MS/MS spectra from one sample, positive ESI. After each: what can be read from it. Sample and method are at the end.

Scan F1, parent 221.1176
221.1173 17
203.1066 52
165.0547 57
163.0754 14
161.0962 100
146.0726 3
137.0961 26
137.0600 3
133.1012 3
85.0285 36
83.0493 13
The ion is C13H17O3+. Observed at 6.6 min.
Fragment ions: 221.1173 C13H17O3+ (precursor); 203.1066 C13H15O2+ (loss of H2O); 165.0547 C9H9O3+ (loss of C4H8); 163.0754 C10H11O2+ (loss of C3H6O); 161.0962 C11H13O+ (loss of C2H4O2); 137.0961 C9H13O+ (loss of C4H4O2); 85.0285 C4H5O2+; 83.0493 C5H7O+

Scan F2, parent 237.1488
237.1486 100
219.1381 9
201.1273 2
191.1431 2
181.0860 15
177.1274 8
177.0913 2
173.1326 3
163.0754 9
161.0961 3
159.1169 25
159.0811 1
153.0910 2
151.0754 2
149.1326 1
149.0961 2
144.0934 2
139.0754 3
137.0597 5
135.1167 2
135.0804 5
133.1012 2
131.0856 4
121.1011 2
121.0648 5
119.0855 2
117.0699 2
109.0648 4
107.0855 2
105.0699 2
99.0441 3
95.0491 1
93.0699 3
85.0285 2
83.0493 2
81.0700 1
Ion C14H21O3+, likely [M+H]+ of C14H20O3; structure open. Observed at 6.6 min.
Fragment ions: 237.1486 C14H21O3+ (precursor); 219.1381 C14H19O2+ (loss of H2O); 201.1273 C14H17O+ (loss of 2 H2O); 191.1431 C13H19O+ (loss of CH2O2); 181.0860 C10H13O3+ (loss of C4H8); 177.1274 C12H17O+ (loss of C2H4O2); 177.0913 C11H13O2+ (loss of C3H8O); 173.1326 C13H17+ (loss of CH2O2 + H2O); 163.0754 C10H11O2+ (loss of C4H10O); 161.0961 C11H13O+ (loss of C3H8O2); 159.1169 C12H15+ (loss of C2H6O3); 159.0811 C11H11O+ (loss of C3H10O2); 153.0910 C9H13O2+ (loss of C5H8O); 151.0754 C9H11O2+ (loss of C5H10O); 149.1326 C11H17+ (loss of C3H4O3); 149.0961 C10H13O+ (loss of C4H8O2); 139.0754 C8H11O2+ (loss of C6H10O); 137.0597 C8H9O2+; 135.1167 C10H15+; 135.0804 C9H11O+; 133.1012 C10H13+; 121.1011 C9H13+; 121.0648 C8H9O+; 119.0855 C9H11+; 117.0699 C9H9+; 109.0648 C7H9O+; 107.0855 C8H11+; 105.0699 C8H9+; 99.0441 C5H7O2+; 95.0491 C6H7O+; 93.0699 C7H9+; 85.0285 C4H5O2+; 83.0493 C5H7O+; 81.0700 C6H9+

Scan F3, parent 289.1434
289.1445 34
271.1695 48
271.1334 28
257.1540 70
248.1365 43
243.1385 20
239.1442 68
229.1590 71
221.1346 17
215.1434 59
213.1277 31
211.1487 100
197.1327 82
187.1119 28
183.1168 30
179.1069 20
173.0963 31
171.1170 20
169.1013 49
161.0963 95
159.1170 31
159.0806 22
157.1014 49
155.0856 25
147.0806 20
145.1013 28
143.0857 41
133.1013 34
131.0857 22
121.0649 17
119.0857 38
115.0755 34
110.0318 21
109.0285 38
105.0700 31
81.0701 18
The ion is C17H21O4+. Observed at 6.6 min.
Fragment ions: 289.1445 C17H21O4+ (precursor); 271.1334 C17H19O3+ (loss of H2O); 243.1385 C16H19O2+ (loss of CH2O2); 215.1434 C15H19O+ (loss of C2H2O3); 213.1277 C15H17O+ (loss of C2H4O3); 211.1487 C16H19+ (loss of CH2O4); 197.1327 C15H17+ (loss of C2H4O4); 187.1119 C13H15O+; 183.1168 C14H15+; 179.1069 C11H15O2+; 173.0963 C12H13O+; 171.1170 C13H15+; 169.1013 C13H13+; 161.0963 C11H13O+; 159.1170 C12H15+; 159.0806 C11H11O+; 157.1014 C12H13+; 155.0856 C12H11+; 147.0806 C10H11O+; 143.0857 C11H11+; 133.1013 C10H13+; 121.0649 C8H9O+; 119.0857 C9H11+; 115.0755 C6H11O2+; 109.0285 C6H5O2+; 105.0700 C8H9+; 81.0701 C6H9+

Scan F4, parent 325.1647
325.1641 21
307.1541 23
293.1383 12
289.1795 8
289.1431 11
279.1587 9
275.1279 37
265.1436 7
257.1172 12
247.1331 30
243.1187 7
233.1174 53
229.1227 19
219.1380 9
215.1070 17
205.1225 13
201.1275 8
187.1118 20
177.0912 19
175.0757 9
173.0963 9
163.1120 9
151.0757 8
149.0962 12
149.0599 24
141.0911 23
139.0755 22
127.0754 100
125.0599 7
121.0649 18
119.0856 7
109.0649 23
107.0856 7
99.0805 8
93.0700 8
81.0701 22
Ion C17H25O6+, likely [M+H]+ of C17H24O6; structure open. Observed at 6.6 min.
Fragment ions: 325.1641 C17H25O6+ (precursor); 307.1541 C17H23O5+ (loss of H2O); 293.1383 C16H21O5+ (loss of CH4O); 289.1431 C17H21O4+ (loss of 2 H2O); 279.1587 C16H23O4+ (loss of CH2O2); 275.1279 C16H19O4+ (loss of CH6O2); 265.1436 C15H21O4+ (loss of C2H4O2); 257.1172 C16H17O3+ (loss of CH8O3); 247.1331 C15H19O3+ (loss of C2H6O3); 233.1174 C14H17O3+ (loss of C3H8O3); 229.1227 C15H17O2+ (loss of C2H8O4); 219.1380 C14H19O2+; 215.1070 C14H15O2+; 205.1225 C13H17O2+; 201.1275 C14H17O+; 187.1118 C13H15O+; 177.0912 C11H13O2+; 175.0757 C11H11O2+; 173.0963 C12H13O+; 163.1120 C11H15O+; 151.0757 C9H11O2+; 149.0962 C10H13O+; 149.0599 C9H9O2+; 141.0911 C8H13O2+; 139.0755 C8H11O2+; 127.0754 C7H11O2+; 125.0599 C7H9O2+; 121.0649 C8H9O+; 119.0856 C9H11+; 109.0649 C7H9O+; 107.0856 C8H11+; 99.0805 C6H11O+; 93.0700 C7H9+; 81.0701 C6H9+

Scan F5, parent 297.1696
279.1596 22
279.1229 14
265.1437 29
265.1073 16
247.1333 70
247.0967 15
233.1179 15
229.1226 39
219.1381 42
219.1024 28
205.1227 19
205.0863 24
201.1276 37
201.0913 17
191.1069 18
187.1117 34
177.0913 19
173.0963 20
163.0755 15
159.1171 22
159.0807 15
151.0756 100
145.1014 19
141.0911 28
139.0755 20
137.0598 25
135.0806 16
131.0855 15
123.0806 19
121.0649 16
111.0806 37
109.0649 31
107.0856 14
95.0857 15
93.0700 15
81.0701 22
The ion is C16H25O5+. Observed at 6.6 min.
Fragment ions: 279.1596 C16H23O4+ (loss of H2O); 265.1437 C15H21O4+ (loss of CH4O); 247.1333 C15H19O3+ (loss of CH6O2); 233.1179 C14H17O3+ (loss of C2H8O2); 229.1226 C15H17O2+ (loss of CH8O3); 219.1381 C14H19O2+ (loss of C2H6O3); 219.1024 C13H15O3+ (loss of C3H10O2); 205.1227 C13H17O2+ (loss of C3H8O3); 201.1276 C14H17O+ (loss of C2H8O4); 201.0913 C13H13O2+ (loss of C3H12O3); 191.1069 C12H15O2+; 187.1117 C13H15O+; 177.0913 C11H13O2+; 163.0755 C10H11O2+; 159.1171 C12H15+; 159.0807 C11H11O+; 151.0756 C9H11O2+; 141.0911 C8H13O2+; 139.0755 C8H11O2+; 137.0598 C8H9O2+; 135.0806 C9H11O+; 123.0806 C8H11O+; 121.0649 C8H9O+; 111.0806 C7H11O+; 109.0649 C7H9O+; 107.0856 C8H11+; 95.0857 C7H11+; 93.0700 C7H9+; 81.0701 C6H9+

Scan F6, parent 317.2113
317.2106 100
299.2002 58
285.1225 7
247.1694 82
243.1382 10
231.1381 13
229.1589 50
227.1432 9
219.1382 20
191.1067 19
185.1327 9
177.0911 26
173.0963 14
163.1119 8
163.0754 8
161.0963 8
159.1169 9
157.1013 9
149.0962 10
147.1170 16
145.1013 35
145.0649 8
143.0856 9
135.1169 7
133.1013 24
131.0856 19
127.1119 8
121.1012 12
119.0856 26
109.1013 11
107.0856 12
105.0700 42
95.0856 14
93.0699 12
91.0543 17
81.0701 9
The ion is C20H29O3+. Observed at 6.6 min.
Fragment ions: 317.2106 C20H29O3+ (precursor); 299.2002 C20H27O2+ (loss of H2O); 247.1694 C16H23O2+ (loss of C4H6O); 243.1382 C16H19O2+ (loss of C4H10O); 231.1381 C15H19O2+ (loss of C5H10O); 229.1589 C16H21O+ (loss of C4H8O2); 227.1432 C16H19O+ (loss of C4H10O2); 219.1382 C14H19O2+ (loss of C6H10O); 191.1067 C12H15O2+; 185.1327 C14H17+; 177.0911 C11H13O2+; 173.0963 C12H13O+; 163.1119 C11H15O+; 163.0754 C10H11O2+; 161.0963 C11H13O+; 159.1169 C12H15+; 157.1013 C12H13+; 149.0962 C10H13O+; 147.1170 C11H15+; 145.0649 C10H9O+; 143.0856 C11H11+; 135.1169 C10H15+; 133.1013 C10H13+; 127.1119 C8H15O+; 121.1012 C9H13+; 119.0856 C9H11+; 109.1013 C8H13+; 107.0856 C8H11+; 105.0700 C8H9+; 95.0856 C7H11+; 93.0699 C7H9+; 91.0543 C7H7+; 81.0701 C6H9+

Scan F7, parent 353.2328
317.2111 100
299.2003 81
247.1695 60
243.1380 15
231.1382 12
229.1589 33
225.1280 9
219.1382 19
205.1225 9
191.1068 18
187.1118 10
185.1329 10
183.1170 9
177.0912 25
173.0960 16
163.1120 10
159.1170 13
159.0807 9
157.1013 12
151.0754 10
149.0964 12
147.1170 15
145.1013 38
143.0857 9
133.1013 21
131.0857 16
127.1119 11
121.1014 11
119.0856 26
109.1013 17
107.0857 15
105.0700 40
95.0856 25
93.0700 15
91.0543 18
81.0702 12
Ion C20H33O5+, likely [M+H]+ of C20H32O5; structure open. Observed at 6.6 min.
Fragment ions: 317.2111 C20H29O3+ (loss of 2 H2O); 299.2003 C20H27O2+ (loss of 3 H2O); 247.1695 C16H23O2+; 219.1382 C14H19O2+; 205.1225 C13H17O2+; 191.1068 C12H15O2+; 187.1118 C13H15O+; 185.1329 C14H17+; 183.1170 C14H15+; 177.0912 C11H13O2+; 173.0960 C12H13O+; 163.1120 C11H15O+; 159.1170 C12H15+; 159.0807 C11H11O+; 157.1013 C12H13+; 151.0754 C9H11O2+; 149.0964 C10H13O+; 147.1170 C11H15+; 143.0857 C11H11+; 133.1013 C10H13+; 127.1119 C8H15O+; 121.1014 C9H13+; 119.0856 C9H11+; 109.1013 C8H13+; 107.0857 C8H11+; 105.0700 C8H9+; 95.0856 C7H11+; 93.0700 C7H9+; 91.0543 C7H7+; 81.0702 C6H9+

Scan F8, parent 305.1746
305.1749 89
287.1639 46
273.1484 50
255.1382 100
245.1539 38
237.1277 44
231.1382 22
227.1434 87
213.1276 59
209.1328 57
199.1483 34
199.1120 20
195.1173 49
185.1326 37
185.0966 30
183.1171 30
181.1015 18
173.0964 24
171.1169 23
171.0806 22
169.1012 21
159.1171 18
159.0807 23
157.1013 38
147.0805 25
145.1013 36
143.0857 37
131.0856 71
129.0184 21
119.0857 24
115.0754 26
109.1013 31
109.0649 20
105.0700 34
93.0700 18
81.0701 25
The ion is C18H25O4+. Observed at 6.6 min.
Fragment ions: 305.1749 C18H25O4+ (precursor); 287.1639 C18H23O3+ (loss of H2O); 273.1484 C17H21O3+ (loss of CH4O); 255.1382 C17H19O2+ (loss of CH6O2); 245.1539 C16H21O2+ (loss of C2H4O2); 237.1277 C17H17O+ (loss of CH8O3); 231.1382 C15H19O2+ (loss of C3H6O2); 227.1434 C16H19O+ (loss of C2H6O3); 213.1276 C15H17O+ (loss of C3H8O3); 209.1328 C16H17+ (loss of C2H8O4); 199.1483 C15H19+; 199.1120 C14H15O+; 195.1173 C15H15+; 185.1326 C14H17+; 185.0966 C13H13O+; 183.1171 C14H15+; 173.0964 C12H13O+; 171.1169 C13H15+; 171.0806 C12H11O+; 169.1012 C13H13+; 159.1171 C12H15+; 159.0807 C11H11O+; 157.1013 C12H13+; 147.0805 C10H11O+; 143.0857 C11H11+; 129.0184 C5H5O4+; 119.0857 C9H11+; 115.0754 C6H11O2+; 109.1013 C8H13+; 109.0649 C7H9O+; 105.0700 C8H9+; 93.0700 C7H9+; 81.0701 C6H9+

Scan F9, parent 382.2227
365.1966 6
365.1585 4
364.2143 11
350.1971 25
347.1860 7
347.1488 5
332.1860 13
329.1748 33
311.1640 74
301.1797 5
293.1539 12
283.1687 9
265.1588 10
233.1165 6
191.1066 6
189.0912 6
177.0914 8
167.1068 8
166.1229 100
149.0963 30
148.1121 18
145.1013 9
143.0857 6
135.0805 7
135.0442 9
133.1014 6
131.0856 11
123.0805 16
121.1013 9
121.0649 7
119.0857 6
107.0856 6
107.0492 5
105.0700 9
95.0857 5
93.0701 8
The ion is C20H32NO6+. Observed at 6.7 min.
Fragment ions: 365.1966 C20H29O6+ (loss of NH3); 350.1971 C19H28NO5+ (loss of CH4O); 347.1860 C20H27O5+ (loss of H2O + NH3); 332.1860 C19H26NO4+ (loss of CH6O2); 329.1748 C20H25O4+ (loss of 2 H2O + NH3); 311.1640 C20H23O3+ (loss of H9NO3); 301.1797 C19H25O3+ (loss of CH7NO3); 293.1539 C20H21O2+ (loss of H11NO4); 283.1687 C19H23O2+ (loss of CH9NO4); 265.1588 C19H21O+; 191.1066 C12H15O2+; 189.0912 C12H13O2+; 177.0914 C11H13O2+; 167.1068 C10H15O2+; 166.1229 C10H16NO+; 149.0963 C10H13O+; 143.0857 C11H11+; 135.0805 C9H11O+; 135.0442 C8H7O2+; 133.1014 C10H13+; 123.0805 C8H11O+; 121.1013 C9H13+; 121.0649 C8H9O+; 119.0857 C9H11+; 107.0856 C8H11+; 107.0492 C7H7O+; 105.0700 C8H9+; 95.0857 C7H11+; 93.0701 C7H9+

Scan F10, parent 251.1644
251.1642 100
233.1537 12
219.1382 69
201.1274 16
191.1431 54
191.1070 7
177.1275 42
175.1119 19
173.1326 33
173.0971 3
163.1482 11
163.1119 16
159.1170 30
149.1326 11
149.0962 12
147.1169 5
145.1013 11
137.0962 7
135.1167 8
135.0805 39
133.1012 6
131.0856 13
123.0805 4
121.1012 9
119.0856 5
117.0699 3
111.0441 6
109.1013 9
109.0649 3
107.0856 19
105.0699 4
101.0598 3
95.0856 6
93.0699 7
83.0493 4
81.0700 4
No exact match. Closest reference: Methyl jasmonate, CCC=CCC1C(=O)CCC1CC(=O)OC ([M+H]+ 225.1485), shifted by +26.0157 (+C2H2). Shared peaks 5, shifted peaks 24. Likely C15H22O3, observed as [M+H]+. Reads as C2H2 more (two carbons and a double bond). The formula is firmer than the structure. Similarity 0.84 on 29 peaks. Observed at 6.7 min.
Fragment ions: 251.1642 C15H23O3+ (precursor); 233.1537 C15H21O2+ (loss of H2O); 219.1382 C14H19O2+ (loss of CH4O); 201.1274 C14H17O+ (loss of CH6O2); 191.1431 C13H19O+ (loss of C2H4O2); 191.1070 C12H15O2+ (loss of C3H8O); 177.1275 C12H17O+ (loss of C3H6O2); 175.1119 C12H15O+ (loss of C3H8O2); 173.1326 C13H17+ (loss of C2H6O3); 159.1170 C12H15+ (loss of C3H8O3); 149.1326 C11H17+; 149.0962 C10H13O+; 147.1169 C11H15+; 137.0962 C9H13O+; 135.1167 C10H15+; 135.0805 C9H11O+; 133.1012 C10H13+; 123.0805 C8H11O+; 121.1012 C9H13+; 119.0856 C9H11+; 117.0699 C9H9+; 109.1013 C8H13+; 109.0649 C7H9O+; 107.0856 C8H11+; 105.0699 C8H9+; 95.0856 C7H11+; 93.0699 C7H9+; 83.0493 C5H7O+; 81.0700 C6H9+

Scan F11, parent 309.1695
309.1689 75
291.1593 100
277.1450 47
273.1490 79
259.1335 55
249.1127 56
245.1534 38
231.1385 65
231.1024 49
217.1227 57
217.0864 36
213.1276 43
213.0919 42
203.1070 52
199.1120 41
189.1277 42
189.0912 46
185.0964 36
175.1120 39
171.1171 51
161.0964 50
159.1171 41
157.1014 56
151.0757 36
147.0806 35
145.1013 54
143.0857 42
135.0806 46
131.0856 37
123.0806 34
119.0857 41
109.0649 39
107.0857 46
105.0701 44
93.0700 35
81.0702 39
The ion is C17H25O5+. Observed at 6.7 min.
Fragment ions: 309.1689 C17H25O5+ (precursor); 291.1593 C17H23O4+ (loss of H2O); 273.1490 C17H21O3+ (loss of 2 H2O); 259.1335 C16H19O3+ (loss of CH6O2); 249.1127 C14H17O4+ (loss of C3H8O); 245.1534 C16H21O2+ (loss of CH2O2 + H2O); 231.1385 C15H19O2+ (loss of C2H6O3); 231.1024 C14H15O3+ (loss of C3H10O2); 217.1227 C14H17O2+ (loss of C3H8O3); 213.1276 C15H17O+ (loss of C2H8O4); 213.0919 C14H13O2+ (loss of C3H12O3); 203.1070 C13H15O2+; 199.1120 C14H15O+; 189.1277 C13H17O+; 189.0912 C12H13O2+; 175.1120 C12H15O+; 171.1171 C13H15+; 161.0964 C11H13O+; 159.1171 C12H15+; 157.1014 C12H13+; 151.0757 C9H11O2+; 147.0806 C10H11O+; 143.0857 C11H11+; 135.0806 C9H11O+; 123.0806 C8H11O+; 119.0857 C9H11+; 109.0649 C7H9O+; 107.0857 C8H11+; 105.0701 C8H9+; 93.0700 C7H9+; 81.0702 C6H9+

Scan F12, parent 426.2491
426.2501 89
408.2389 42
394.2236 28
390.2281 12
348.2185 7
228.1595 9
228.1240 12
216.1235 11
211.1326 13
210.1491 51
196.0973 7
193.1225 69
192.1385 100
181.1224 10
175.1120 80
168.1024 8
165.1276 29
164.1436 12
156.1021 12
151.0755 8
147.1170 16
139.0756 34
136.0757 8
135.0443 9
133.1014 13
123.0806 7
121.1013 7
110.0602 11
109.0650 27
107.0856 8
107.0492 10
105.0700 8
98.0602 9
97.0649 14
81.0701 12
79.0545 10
The ion is C22H36NO7+. Observed at 6.7 min.
Fragment ions: 426.2501 C22H36NO7+ (precursor); 408.2389 C22H34NO6+ (loss of H2O); 394.2236 C21H32NO6+ (loss of CH4O); 390.2281 C22H32NO5+ (loss of 2 H2O); 348.2185 C20H30NO4+ (loss of C2H6O3); 228.1595 C12H22NO3+; 228.1240 C11H18NO4+; 216.1235 C10H18NO4+; 211.1326 C12H19O3+; 210.1491 C12H20NO2+; 196.0973 C10H14NO3+; 193.1225 C12H17O2+; 192.1385 C12H18NO+; 181.1224 C11H17O2+; 175.1120 C12H15O+; 168.1024 C9H14NO2+; 165.1276 C11H17O+; 164.1436 C11H18N+; 156.1021 C8H14NO2+; 151.0755 C9H11O2+; 147.1170 C11H15+; 139.0756 C8H11O2+; 136.0757 C8H10NO+; 135.0443 C8H7O2+; 133.1014 C10H13+; 123.0806 C8H11O+; 121.1013 C9H13+; 110.0602 C6H8NO+; 109.0650 C7H9O+; 107.0856 C8H11+; 107.0492 C7H7O+; 105.0700 C8H9+; 98.0602 C5H8NO+; 97.0649 C6H9O+; 81.0701 C6H9+; 79.0545 C6H7+

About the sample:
Source given for the study: environmental samples
Mass spectrometer: Q Exactive
Study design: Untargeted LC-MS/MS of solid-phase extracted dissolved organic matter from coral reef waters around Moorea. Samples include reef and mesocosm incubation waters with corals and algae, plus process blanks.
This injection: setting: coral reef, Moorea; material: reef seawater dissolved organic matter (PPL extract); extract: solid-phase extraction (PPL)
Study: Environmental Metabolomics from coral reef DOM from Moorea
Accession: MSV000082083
